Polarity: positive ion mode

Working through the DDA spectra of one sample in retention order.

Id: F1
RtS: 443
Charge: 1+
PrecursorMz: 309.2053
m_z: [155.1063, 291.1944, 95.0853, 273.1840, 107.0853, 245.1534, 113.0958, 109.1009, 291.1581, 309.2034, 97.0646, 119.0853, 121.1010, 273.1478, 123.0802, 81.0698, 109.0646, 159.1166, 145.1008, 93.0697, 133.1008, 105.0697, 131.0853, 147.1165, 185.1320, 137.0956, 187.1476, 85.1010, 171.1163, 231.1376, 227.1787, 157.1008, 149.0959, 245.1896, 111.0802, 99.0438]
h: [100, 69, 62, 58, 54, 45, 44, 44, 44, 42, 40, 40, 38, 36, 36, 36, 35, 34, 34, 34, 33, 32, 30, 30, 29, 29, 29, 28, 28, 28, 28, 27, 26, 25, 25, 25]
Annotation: The ion is C18H29O4+. (p = 1.00)

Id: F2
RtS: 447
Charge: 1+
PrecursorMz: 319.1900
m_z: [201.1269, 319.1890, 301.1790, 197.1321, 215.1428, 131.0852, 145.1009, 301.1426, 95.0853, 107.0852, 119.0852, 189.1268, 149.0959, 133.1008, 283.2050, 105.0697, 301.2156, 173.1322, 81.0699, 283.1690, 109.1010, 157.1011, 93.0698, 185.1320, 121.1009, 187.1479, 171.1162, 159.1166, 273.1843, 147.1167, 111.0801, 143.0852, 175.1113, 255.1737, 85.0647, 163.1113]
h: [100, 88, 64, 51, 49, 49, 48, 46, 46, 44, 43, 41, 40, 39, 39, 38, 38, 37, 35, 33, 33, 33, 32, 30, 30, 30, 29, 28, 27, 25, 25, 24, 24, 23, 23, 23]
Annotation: The ion is C19H27O4+. (p = 1.00)

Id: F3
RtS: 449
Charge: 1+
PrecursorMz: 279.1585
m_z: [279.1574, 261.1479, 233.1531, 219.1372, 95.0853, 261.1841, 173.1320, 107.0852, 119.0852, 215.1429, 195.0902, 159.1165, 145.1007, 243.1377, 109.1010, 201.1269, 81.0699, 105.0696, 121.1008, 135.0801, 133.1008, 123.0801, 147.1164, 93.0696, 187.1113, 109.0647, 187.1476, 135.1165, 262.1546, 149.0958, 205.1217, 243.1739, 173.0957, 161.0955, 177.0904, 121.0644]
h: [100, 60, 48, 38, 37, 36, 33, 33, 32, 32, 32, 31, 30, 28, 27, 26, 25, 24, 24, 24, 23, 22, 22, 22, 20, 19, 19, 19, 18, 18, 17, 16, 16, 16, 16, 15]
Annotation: Main product ions: 261.1479 C16H21O3+, 233.1531 C15H21O2+, 219.1372 C14H19O2+, 173.1320 C13H17+, 107.0852 C8H11+, 95.0853 C7H11+. Ion C16H23O4+, likely [M+H]+ of C16H22O4; structure open. (p = 0.88)

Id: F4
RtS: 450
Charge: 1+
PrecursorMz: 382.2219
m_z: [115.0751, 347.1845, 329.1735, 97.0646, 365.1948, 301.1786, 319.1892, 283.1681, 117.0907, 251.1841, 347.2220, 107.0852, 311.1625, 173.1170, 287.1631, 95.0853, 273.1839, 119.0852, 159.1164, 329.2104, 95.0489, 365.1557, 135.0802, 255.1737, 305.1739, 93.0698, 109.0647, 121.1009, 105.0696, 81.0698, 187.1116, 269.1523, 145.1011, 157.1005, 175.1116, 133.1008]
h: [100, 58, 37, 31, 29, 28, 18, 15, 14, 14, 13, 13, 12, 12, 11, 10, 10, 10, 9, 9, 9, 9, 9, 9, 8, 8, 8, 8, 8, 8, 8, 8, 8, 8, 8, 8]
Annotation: Fragment formulas: 347.1845 C20H27O5+, 329.1735 C20H25O4+, 115.0751 C6H11O2+, 97.0646 C6H9O+. Ion C20H32NO6+, likely [M+NH4]+ of C20H28O6; structure open. (p = 0.97)

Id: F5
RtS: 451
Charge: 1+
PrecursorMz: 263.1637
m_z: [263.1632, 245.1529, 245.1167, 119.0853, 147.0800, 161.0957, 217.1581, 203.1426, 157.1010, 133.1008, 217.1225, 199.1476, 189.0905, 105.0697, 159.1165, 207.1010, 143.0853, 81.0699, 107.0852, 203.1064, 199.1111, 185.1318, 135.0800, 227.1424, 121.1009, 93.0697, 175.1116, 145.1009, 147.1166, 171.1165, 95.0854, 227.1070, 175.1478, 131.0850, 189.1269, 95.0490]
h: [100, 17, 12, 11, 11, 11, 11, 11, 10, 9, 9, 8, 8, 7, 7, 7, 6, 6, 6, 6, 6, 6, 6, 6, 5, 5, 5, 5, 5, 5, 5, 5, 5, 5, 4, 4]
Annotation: Fragments: 245.1529 C16H21O2+, 217.1581 C15H21O+, 203.1426 C14H19O+, 161.0957 C11H13O+, 147.0800 C10H11O+, 119.0853 C9H11+. The ion is C16H23O3+. (p = 1.00).
Structure candidates for C16H24O4 [M+H-H2O]+, most likely first: CC1CCCC=CC2CC(O)CC2C(O)C=CC(=O)O1: 30% | not listed: 70%

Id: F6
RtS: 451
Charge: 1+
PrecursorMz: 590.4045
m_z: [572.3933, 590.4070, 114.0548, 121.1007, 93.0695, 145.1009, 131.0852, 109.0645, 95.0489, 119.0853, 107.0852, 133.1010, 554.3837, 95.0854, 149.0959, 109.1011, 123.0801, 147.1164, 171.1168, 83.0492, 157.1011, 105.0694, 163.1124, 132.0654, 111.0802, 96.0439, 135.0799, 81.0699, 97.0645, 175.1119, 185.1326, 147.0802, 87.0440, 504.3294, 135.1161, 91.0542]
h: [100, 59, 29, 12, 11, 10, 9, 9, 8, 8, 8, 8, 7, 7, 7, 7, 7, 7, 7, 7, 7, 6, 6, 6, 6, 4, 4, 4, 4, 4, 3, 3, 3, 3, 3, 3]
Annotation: The ion is C34H56NO7+. (p = 1.00)

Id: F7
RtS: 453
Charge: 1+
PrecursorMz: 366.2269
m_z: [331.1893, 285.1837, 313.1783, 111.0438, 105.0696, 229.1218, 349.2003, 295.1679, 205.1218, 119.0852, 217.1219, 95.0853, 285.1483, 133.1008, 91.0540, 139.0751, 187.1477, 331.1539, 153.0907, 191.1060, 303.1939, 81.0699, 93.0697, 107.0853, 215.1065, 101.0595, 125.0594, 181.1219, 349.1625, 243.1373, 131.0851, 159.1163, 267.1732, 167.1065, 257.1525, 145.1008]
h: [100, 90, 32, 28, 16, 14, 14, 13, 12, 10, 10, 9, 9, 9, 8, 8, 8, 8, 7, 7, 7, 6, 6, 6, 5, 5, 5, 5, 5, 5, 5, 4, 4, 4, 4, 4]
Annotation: Fragment formulas: 331.1893 C20H27O4+, 285.1837 C19H25O2+. The ion is C20H32NO5+. (p = 1.00)

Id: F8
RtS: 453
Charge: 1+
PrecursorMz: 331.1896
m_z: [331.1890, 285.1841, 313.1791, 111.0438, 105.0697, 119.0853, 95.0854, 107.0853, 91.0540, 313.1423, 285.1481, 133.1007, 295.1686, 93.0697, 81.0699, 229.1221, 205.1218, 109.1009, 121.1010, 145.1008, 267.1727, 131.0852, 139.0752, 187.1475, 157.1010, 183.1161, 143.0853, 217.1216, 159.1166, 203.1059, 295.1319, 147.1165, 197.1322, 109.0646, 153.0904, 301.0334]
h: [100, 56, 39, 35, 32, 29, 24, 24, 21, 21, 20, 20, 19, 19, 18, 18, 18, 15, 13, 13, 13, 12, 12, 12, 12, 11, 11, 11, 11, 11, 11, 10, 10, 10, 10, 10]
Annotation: The ion is C20H27O4+. (p = 1.00)

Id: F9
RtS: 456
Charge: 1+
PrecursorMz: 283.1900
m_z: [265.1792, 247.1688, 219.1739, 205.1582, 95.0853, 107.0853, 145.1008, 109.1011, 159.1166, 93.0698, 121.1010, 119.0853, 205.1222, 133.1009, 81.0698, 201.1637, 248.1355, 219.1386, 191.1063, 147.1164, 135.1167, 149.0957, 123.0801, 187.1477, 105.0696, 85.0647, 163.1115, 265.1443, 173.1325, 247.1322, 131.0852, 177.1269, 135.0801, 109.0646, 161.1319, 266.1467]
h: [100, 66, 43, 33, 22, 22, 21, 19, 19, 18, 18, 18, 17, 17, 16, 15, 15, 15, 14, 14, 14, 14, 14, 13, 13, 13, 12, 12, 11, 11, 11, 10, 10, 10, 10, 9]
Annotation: Fragments: 265.1792 C16H25O3+, 247.1688 C16H23O2+, 219.1739 C15H23O+. Ion C16H27O4+, likely [M+H]+ of C16H26O4; structure open. (p = 0.94)

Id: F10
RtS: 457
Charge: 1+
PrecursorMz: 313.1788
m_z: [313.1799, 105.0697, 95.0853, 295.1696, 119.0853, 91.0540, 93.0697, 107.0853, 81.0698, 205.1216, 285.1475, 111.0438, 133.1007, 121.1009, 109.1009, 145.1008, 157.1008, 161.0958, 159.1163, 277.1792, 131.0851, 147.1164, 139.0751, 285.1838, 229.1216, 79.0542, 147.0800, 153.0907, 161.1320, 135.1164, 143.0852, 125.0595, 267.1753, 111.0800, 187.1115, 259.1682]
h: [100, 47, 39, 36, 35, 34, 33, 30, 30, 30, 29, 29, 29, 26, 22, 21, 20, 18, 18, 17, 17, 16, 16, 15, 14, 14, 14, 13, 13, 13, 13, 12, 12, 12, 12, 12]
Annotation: The ion is C20H25O3+. (p = 0.98)

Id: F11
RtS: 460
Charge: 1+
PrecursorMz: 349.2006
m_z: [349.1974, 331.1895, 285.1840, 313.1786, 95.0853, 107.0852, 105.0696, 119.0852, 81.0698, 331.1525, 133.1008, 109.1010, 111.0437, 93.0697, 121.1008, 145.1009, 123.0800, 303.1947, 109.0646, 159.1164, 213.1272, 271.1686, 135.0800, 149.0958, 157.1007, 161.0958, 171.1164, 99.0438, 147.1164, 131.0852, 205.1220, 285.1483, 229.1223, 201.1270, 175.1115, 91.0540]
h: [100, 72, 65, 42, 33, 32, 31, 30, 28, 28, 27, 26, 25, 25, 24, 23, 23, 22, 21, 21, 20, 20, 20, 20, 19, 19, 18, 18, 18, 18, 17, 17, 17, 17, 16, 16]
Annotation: Not annotated.

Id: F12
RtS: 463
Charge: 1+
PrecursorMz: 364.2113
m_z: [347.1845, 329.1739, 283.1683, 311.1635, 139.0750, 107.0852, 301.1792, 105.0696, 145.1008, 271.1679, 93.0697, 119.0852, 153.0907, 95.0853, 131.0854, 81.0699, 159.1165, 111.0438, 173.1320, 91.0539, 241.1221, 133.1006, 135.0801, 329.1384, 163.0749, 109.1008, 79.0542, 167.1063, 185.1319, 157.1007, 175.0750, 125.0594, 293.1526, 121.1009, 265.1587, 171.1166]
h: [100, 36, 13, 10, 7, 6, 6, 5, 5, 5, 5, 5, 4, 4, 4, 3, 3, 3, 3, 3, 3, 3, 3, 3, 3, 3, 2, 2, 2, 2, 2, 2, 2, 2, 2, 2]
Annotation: Assigned ions: 347.1845 C20H27O5+, 329.1739 C20H25O4+, 311.1635 C20H23O3+, 283.1683 C19H23O2+. Ion C20H30NO5+, likely [M+NH4]+ of C20H26O5; structure open. (p = 0.99)

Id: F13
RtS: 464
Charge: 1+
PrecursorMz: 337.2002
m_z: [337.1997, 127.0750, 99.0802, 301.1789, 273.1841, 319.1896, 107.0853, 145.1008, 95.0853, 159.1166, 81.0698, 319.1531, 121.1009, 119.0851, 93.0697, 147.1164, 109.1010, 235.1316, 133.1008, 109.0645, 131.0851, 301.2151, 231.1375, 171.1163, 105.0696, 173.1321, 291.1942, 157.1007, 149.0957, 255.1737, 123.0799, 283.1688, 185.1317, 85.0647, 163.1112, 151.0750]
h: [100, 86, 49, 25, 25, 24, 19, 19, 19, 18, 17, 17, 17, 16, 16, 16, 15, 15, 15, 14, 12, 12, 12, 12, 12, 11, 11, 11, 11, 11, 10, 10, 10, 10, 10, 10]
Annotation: Main product ions: 301.1789 C19H25O3+, 127.0750 C7H11O2+, 99.0802 C6H11O+. The ion is C19H29O5+. (p = 0.94)

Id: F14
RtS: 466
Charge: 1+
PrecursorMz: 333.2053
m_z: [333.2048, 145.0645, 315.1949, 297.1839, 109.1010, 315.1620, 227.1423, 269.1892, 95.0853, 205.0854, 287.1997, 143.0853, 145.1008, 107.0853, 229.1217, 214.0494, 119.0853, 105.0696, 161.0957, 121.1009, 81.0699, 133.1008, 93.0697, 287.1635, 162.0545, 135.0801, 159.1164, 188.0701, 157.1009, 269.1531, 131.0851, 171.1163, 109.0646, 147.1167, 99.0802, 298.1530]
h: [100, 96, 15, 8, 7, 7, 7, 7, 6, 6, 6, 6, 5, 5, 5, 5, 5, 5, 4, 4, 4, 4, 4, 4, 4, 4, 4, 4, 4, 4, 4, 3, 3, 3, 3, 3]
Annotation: The ion is C20H29O4+. (p = 1.00)

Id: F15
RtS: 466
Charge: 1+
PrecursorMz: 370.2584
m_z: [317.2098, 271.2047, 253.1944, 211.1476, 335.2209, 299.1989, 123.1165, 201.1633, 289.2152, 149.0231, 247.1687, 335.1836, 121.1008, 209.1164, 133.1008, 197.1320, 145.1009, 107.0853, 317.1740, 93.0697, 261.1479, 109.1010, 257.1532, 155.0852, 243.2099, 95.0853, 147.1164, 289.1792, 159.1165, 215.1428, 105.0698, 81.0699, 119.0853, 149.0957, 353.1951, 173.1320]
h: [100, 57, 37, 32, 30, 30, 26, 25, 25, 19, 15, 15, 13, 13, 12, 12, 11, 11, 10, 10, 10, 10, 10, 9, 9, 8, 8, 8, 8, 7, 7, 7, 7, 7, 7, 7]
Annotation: Fragment formulas: 317.2098 C20H29O3+, 271.2047 C19H27O+. Ion C20H36NO5+, likely [M+NH4]+ of C20H32O5; structure open. (p = 0.97)

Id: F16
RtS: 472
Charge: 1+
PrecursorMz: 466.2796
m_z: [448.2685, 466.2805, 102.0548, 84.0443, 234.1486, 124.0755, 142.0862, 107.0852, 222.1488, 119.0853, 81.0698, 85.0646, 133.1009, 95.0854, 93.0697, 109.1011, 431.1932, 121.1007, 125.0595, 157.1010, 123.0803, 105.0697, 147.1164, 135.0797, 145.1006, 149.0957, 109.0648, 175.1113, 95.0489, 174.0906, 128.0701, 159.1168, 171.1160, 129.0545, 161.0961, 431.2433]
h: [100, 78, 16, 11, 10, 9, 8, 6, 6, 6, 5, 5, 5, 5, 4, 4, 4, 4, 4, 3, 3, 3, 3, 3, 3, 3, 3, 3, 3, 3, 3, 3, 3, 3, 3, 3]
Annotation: The ion is C25H40NO7+. (p = 1.00)

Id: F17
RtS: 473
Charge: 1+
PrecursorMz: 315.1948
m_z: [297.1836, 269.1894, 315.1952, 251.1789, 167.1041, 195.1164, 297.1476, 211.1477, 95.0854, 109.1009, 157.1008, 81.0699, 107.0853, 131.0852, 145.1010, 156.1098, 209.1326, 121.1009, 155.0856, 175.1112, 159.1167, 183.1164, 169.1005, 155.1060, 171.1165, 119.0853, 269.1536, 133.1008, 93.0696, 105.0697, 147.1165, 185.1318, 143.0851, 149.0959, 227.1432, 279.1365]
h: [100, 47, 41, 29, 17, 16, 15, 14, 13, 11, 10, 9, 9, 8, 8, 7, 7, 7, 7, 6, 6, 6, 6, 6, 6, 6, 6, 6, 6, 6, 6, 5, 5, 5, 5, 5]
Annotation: The ion is C20H27O3+. Class: Prenol lipids. (p = 1.00)

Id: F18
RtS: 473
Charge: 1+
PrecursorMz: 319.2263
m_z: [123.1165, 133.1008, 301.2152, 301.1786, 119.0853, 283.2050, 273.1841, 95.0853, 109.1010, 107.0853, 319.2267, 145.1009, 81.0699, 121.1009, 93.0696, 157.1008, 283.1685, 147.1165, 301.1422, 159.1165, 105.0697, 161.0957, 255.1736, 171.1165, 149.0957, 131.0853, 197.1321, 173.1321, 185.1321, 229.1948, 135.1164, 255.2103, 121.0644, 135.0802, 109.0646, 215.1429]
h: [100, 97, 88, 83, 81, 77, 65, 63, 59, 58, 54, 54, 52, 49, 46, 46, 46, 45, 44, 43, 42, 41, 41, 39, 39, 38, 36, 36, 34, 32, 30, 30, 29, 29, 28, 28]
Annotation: The ion is C20H31O3+. (p = 1.00)
